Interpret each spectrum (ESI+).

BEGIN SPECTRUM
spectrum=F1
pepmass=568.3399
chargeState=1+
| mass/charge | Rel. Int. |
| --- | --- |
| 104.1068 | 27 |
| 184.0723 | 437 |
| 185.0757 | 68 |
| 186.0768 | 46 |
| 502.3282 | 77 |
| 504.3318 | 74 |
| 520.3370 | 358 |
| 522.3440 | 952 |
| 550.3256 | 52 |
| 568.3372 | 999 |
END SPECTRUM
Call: [M+H]+ of LPC 22:6, C30H50NO7P (rule-based lipid annotation). The chain is known only by its carbons and double bonds. RT 1.3 min.
Annotated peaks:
- m/z 184.0723 C5H15NO4P+
- m/z 502.3282 C26H49NO6P+ (C4H2O lost)
- m/z 550.3256 C30H49NO6P+ (H2O lost)
- m/z 568.3372 precursor

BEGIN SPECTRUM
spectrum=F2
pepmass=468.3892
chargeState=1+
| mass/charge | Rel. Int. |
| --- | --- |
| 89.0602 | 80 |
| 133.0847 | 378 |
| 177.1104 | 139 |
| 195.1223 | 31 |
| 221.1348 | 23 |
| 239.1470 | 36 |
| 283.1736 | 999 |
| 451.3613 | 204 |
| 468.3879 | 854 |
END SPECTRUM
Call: Likely formula C24H50O7 ([M+NH4]+, ion C24H54NO7+). Likely class: Organooxygen compounds. RT 1.6 min.
Annotated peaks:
- m/z 283.1736 C12H27O7+
- m/z 451.3613 C24H51O7+ (NH3 lost)
- m/z 468.3879 precursor
Structure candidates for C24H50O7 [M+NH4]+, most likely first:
- 45% Hexaethylene glycol monododecyl ether, CCCCCCCCCCCCOCCOCCOCCOCCOCCOCCO
- 4% CCCCCCCCCCC(C)OCCOCCOCCOCCOCCOCCO (in silico)
- 3% CCCCCCCC(CCCC)OCCOCCOCCOCCOCCOCCO
- 48% something else

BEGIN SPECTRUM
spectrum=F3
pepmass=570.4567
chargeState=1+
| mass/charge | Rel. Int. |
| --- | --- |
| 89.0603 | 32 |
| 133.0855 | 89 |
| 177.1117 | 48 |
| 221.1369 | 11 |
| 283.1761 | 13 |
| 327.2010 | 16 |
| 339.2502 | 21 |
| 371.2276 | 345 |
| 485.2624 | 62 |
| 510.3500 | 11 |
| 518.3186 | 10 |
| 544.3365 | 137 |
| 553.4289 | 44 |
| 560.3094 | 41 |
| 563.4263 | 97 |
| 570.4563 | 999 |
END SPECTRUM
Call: Likely formula C29H60O9 ([M+NH4]+, ion C29H64NO9+). RT 1.9 min.
Annotated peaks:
- m/z 89.0603 C4H9O2+
- m/z 133.0855 C6H13O3+
- m/z 177.1117 C8H17O4+
- m/z 327.2010 C14H31O8+
- m/z 371.2276 C16H35O9+
- m/z 553.4289 C29H61O9+ (NH3 lost)
- m/z 570.4563 precursor
Structure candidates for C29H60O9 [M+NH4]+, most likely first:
- 23% CCCCCCCCCCCC(C)OCCOCCOCCOCCOCCOCCOCCOCCO
- 6% CCCCCCCCCCCCCOCCOCCOCCOCCOCCOCCOCCOCCO
- 3% CCCCCCC(CCCCCC)OCCOCCOCCOCCOCCOCCOCCOCCO (in silico)
- 68% something else

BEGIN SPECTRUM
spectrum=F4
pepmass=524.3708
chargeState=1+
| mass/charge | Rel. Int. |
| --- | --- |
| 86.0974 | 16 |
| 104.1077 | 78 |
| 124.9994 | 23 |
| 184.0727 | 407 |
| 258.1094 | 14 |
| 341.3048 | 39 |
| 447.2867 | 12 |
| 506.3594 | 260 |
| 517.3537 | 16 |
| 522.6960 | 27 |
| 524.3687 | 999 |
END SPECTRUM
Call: Level 3: LPC 18:0 | C26H54NO7P | [M+H]+. RT 2.5 min.
Annotated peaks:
- m/z 104.1077 C5H14NO+
- m/z 124.9994 C2H6O4P+
- m/z 184.0727 C5H15NO4P+
- m/z 341.3048 C21H41O3+
- m/z 506.3594 C26H53NO6P+ (H2O lost)
- m/z 524.3687 precursor

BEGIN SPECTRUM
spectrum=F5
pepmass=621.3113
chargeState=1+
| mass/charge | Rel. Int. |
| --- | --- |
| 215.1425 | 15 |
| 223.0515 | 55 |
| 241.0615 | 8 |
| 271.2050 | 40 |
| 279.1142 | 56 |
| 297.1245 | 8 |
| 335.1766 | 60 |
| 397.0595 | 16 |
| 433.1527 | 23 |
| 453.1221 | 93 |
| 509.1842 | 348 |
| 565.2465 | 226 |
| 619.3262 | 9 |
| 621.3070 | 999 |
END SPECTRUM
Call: Likely formula C33H50O7P2 ([M+H]+, ion C33H51O7P2+). Likely class: Benzene and substituted derivatives. RT 4.7 min.
Annotated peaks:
- m/z 215.1425 C15H19O+
- m/z 223.0515 C11H12O3P+
- m/z 271.2050 C19H27O+
- m/z 397.0595 C17H19O7P2+
- m/z 433.1527 C19H31O7P2+
- m/z 453.1221 C21H27O7P2+
- m/z 509.1842 C25H35O7P2+
- m/z 565.2465 C29H43O7P2+ (C4H8 lost)
- m/z 621.3070 precursor
Structure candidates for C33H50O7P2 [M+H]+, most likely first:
- 30% CC(C)(C)c1ccc(OP2OCC3(CO2)COP(=O)(Oc2ccc(C(C)(C)C)cc2C(C)(C)C)OC3)c(C(C)(C)C)c1
- 4% CC(C)(C)c1ccc(OP2(=O)OCC3(CO2)COP(=O)(c2ccc(C(C)(C)C)cc2C(C)(C)C)OC3)c(C(C)(C)C)c1 (in silico)
- 66% something else

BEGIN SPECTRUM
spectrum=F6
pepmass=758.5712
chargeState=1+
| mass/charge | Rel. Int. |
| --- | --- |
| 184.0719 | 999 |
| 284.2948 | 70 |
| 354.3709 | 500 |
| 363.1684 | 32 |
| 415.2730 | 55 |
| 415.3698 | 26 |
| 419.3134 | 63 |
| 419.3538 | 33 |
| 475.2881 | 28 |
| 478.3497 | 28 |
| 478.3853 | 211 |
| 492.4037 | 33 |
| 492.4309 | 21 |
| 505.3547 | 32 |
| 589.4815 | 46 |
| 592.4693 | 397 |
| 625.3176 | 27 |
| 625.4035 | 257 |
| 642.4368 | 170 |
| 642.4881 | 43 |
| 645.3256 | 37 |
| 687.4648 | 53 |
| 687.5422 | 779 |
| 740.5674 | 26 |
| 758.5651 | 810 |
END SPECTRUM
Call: [M+H]+ of PC 34:2, C42H80NO8P (rule-based lipid annotation). RT 5.1 min.
Annotated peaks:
- m/z 184.0719 C5H15NO4P+
- m/z 284.2948 C18H38NO+
- m/z 354.3709 C23H48NO+
- m/z 419.3134 C26H43O4+
- m/z 589.4815 C37H65O5+
- m/z 758.5651 precursor

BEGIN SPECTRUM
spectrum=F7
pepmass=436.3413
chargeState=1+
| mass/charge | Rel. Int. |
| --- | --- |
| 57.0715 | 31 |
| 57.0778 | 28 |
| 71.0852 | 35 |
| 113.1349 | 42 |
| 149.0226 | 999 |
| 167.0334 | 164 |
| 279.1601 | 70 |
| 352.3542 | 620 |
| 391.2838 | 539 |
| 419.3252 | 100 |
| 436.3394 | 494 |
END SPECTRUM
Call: The ion is C26H46NO4+. Likely class: Benzene and substituted derivatives. RT 5.2 min.
Annotated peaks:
- m/z 149.0226 C8H5O3+
- m/z 167.0334 C8H7O4+
- m/z 279.1601 C16H23O4+
- m/z 352.3542 C23H46NO+ (C3O3 lost)
- m/z 391.2838 C24H39O4+ (C2H7N lost)
- m/z 436.3394 precursor

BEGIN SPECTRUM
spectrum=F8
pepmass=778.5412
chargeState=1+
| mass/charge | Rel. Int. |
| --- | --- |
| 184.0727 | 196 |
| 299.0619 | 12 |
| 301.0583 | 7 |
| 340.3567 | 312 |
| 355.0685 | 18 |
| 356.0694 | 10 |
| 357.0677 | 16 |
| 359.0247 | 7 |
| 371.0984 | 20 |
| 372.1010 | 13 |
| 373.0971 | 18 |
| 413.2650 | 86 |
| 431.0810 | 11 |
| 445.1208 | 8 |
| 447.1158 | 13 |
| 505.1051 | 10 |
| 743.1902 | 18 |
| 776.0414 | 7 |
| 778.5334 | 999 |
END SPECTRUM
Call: Fragments are those of a phosphatidylcholine. Mass fits PC 36:6, C44H76NO8P, as [M+H]+. RT 5.4 min.
Annotated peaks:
- m/z 184.0727 C5H15NO4P+
- m/z 340.3567 C22H46NO+
- m/z 778.5334 precursor

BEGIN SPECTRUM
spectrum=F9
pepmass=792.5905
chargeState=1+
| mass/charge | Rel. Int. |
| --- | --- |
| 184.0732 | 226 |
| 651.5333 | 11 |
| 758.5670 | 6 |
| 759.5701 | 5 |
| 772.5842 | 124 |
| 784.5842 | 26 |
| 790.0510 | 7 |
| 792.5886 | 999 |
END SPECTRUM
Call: ether phosphatidylcholine; PC O-38:6; C46H82NO7P; [M+H]+. RT 6.7 min.
Annotated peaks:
- m/z 184.0732 C5H15NO4P+
- m/z 792.5886 precursor

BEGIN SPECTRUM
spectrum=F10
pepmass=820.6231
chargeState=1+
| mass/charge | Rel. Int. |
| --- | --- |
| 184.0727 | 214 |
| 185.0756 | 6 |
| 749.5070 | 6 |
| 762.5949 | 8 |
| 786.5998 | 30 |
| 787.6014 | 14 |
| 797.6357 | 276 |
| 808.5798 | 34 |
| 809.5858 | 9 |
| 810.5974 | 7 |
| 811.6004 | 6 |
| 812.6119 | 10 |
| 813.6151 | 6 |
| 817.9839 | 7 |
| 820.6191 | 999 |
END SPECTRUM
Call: Lipid: PC O-40:6 (C48H86NO7P, [M+H]+). RT 7.2 min.
Annotated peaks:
- m/z 184.0727 C5H15NO4P+
- m/z 820.6191 precursor

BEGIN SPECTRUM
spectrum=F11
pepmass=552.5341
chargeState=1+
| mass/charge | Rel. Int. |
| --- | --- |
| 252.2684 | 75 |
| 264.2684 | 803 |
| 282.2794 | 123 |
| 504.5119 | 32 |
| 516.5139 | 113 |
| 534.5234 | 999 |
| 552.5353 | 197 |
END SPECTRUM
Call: Level 3: Cer 18:1;O2/17:0 | C35H69NO3 | [M+H]+. Double-bond positions are not determined. RT 7.3 min.
Annotated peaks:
- m/z 252.2684 C17H34N+
- m/z 264.2684 C18H34N+
- m/z 282.2794 C18H36NO+
- m/z 516.5139 C35H66NO+ (2 H2O lost)
- m/z 534.5234 C35H68NO2+ (H2O lost)
- m/z 552.5353 precursor

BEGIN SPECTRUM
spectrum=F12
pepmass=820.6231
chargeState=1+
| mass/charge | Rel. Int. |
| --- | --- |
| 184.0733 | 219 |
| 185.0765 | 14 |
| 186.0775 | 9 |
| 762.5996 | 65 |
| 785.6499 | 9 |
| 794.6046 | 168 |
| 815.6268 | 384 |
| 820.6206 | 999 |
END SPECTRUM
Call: Level 3: PC O-40:6 | C48H86NO7P | [M+H]+. RT 7.4 min.
Annotated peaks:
- m/z 184.0733 C5H15NO4P+
- m/z 794.6046 C46H85NO7P+ (C2H2 lost)
- m/z 820.6206 precursor

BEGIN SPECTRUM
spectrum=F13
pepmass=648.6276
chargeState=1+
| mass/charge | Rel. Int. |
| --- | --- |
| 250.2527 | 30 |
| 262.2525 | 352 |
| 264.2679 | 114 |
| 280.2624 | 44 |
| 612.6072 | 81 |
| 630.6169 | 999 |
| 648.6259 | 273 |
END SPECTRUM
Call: The ion is C42H82NO3+. Likely class: Sphingolipids. RT 8.6 min.
Annotated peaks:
- m/z 262.2525 C18H32N+
- m/z 264.2679 C18H34N+
- m/z 280.2624 C18H34NO+
- m/z 612.6072 C42H78NO+ (2 H2O lost)
- m/z 630.6169 C42H80NO2+ (H2O lost)
- m/z 648.6259 precursor

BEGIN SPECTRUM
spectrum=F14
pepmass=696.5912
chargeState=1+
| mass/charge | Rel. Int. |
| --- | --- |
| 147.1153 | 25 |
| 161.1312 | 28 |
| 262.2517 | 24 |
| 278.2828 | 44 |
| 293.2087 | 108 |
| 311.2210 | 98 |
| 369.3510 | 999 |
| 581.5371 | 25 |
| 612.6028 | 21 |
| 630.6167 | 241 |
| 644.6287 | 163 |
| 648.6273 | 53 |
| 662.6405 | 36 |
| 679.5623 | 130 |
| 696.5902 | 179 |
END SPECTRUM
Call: Likely formula C45H74O4 ([M+NH4]+, ion C45H78NO4+). RT 8.7 min.
Annotated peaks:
- m/z 278.2828 C19H36N+
- m/z 293.2087 C18H29O3+
- m/z 311.2210 C18H31O4+
- m/z 369.3510 C27H45+
- m/z 679.5623 C45H75O4+ (NH3 lost)
- m/z 696.5902 precursor

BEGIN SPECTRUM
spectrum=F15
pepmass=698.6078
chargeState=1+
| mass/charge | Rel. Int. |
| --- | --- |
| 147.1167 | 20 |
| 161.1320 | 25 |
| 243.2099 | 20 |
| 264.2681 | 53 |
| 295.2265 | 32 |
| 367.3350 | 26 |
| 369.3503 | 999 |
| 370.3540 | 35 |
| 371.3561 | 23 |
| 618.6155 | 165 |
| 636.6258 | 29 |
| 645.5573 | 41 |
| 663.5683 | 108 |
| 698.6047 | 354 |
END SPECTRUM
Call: Likely formula C45H76O4 ([M+NH4]+, ion C45H80NO4+). Likely class: Steroids and steroid derivatives. RT 8.7 min.
Annotated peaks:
- m/z 264.2681 C18H34N+
- m/z 369.3503 C27H45+
- m/z 645.5573 C45H73O2+ (2 H2O + NH3 lost)
- m/z 663.5683 C45H75O3+ (H2O + NH3 lost)
- m/z 698.6047 precursor

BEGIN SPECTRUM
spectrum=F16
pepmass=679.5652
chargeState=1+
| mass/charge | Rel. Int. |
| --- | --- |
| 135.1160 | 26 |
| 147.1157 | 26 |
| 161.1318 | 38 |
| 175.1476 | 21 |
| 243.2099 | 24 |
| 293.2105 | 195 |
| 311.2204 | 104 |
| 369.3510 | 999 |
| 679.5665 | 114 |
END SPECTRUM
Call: The ion is C45H75O4+. Likely class: Steroids and steroid derivatives. RT 8.9 min.
Annotated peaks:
- m/z 293.2105 C18H29O3+
- m/z 311.2204 C18H31O4+
- m/z 369.3510 C27H45+
- m/z 679.5665 precursor

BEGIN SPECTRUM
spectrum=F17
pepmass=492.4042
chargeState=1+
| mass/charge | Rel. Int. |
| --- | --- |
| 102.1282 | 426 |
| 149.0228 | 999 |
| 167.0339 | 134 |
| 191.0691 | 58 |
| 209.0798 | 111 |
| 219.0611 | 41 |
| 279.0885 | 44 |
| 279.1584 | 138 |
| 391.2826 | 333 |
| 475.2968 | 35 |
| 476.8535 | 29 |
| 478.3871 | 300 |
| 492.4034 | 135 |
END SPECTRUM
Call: The ion is C30H54NO4+. RT 9.0 min.
Annotated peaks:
- m/z 102.1282 C6H16N+
- m/z 149.0228 C8H5O3+
- m/z 167.0339 C8H7O4+
- m/z 191.0691 C11H11O3+
- m/z 209.0798 C11H13O4+
- m/z 279.1584 C16H23O4+
- m/z 391.2826 C24H39O4+
- m/z 478.3871 C29H52NO4+ (CH2 lost)
- m/z 492.4034 precursor

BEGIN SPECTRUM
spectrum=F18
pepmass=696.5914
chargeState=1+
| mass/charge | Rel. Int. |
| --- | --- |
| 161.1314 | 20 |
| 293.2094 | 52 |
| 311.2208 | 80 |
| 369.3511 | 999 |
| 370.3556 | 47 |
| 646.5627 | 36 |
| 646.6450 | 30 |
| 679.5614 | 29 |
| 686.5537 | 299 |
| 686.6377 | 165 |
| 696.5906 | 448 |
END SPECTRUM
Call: Likely formula C45H74O4 ([M+NH4]+, ion C45H78NO4+). Likely class: Steroids and steroid derivatives. RT 9.1 min.
Annotated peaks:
- m/z 293.2094 C18H29O3+
- m/z 311.2208 C18H31O4+
- m/z 369.3511 C27H45+
- m/z 696.5906 precursor

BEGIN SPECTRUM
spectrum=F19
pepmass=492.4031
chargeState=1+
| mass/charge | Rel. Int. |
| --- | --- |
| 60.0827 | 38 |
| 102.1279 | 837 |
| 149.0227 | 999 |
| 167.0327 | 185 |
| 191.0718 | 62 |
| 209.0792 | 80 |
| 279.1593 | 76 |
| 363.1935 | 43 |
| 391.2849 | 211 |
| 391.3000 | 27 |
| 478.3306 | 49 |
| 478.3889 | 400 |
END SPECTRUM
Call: The ion is C30H54NO4+. RT 9.2 min.
Annotated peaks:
- m/z 102.1279 C6H16N+
- m/z 149.0227 C8H5O3+
- m/z 167.0327 C8H7O4+
- m/z 209.0792 C11H13O4+
- m/z 279.1593 C16H23O4+
- m/z 391.2849 C24H39O4+
- m/z 478.3889 C29H52NO4+ (CH2 lost)

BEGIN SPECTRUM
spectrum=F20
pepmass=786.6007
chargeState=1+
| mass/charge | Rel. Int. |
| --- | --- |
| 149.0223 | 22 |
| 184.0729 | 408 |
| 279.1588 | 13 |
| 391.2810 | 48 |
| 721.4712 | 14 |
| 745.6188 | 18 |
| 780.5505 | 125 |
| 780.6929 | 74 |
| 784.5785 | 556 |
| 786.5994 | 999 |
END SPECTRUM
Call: PC 36:2, C44H84NO8P, [M+H]+; phosphatidylcholine by its class-specific fragments. Sum composition; the individual chains are not resolved. RT 9.8 min.
Annotated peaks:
- m/z 184.0729 C5H15NO4P+
- m/z 391.2810 C24H39O4+
- m/z 786.5994 precursor

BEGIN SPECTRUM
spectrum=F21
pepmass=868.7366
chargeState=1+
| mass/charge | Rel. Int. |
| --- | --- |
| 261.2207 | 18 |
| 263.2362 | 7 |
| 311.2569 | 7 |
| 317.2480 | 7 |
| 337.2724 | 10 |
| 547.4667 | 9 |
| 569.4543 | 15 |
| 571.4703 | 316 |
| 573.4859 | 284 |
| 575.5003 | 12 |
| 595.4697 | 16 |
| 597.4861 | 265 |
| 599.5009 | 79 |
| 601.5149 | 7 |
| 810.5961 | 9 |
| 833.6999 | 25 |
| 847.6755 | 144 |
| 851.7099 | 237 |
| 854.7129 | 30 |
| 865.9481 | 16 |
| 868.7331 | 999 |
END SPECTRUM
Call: Level 3: TG 52:6 | C55H94O6 | [M+NH4]+. RT 9.8 min.
Annotated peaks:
- m/z 261.2207 C18H29O+
- m/z 569.4543 C37H61O4+
- m/z 571.4703 C37H63O4+
- m/z 573.4859 C37H65O4+
- m/z 595.4697 C39H63O4+
- m/z 597.4861 C39H65O4+
- m/z 599.5009 C39H67O4+
- m/z 833.6999 C55H93O5+ (H2O + NH3 lost)
- m/z 851.7099 C55H95O6+ (NH3 lost)
- m/z 868.7331 precursor

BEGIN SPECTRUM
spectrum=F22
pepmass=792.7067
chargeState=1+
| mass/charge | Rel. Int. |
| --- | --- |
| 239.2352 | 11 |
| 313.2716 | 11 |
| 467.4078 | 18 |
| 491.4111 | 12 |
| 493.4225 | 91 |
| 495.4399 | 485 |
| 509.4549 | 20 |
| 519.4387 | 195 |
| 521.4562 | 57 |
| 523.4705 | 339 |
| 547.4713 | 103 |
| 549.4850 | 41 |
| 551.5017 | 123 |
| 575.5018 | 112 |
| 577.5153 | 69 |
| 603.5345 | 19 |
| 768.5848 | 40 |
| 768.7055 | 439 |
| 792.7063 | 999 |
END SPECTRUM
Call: The ion is C49H94NO6+. Likely class: Glycerolipids. RT 10.0 min.
Annotated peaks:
- m/z 493.4225 C31H57O4+
- m/z 495.4399 C31H59O4+
- m/z 509.4549 C32H61O4+
- m/z 519.4387 C33H59O4+
- m/z 521.4562 C33H61O4+
- m/z 523.4705 C33H63O4+
- m/z 547.4713 C35H63O4+
- m/z 549.4850 C35H65O4+
- m/z 551.5017 C35H67O4+
- m/z 575.5018 C37H67O4+
- m/z 577.5153 C37H69O4+
- m/z 603.5345 C39H71O4+
- m/z 792.7063 precursor

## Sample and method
Sample: run type: pooled QC
Data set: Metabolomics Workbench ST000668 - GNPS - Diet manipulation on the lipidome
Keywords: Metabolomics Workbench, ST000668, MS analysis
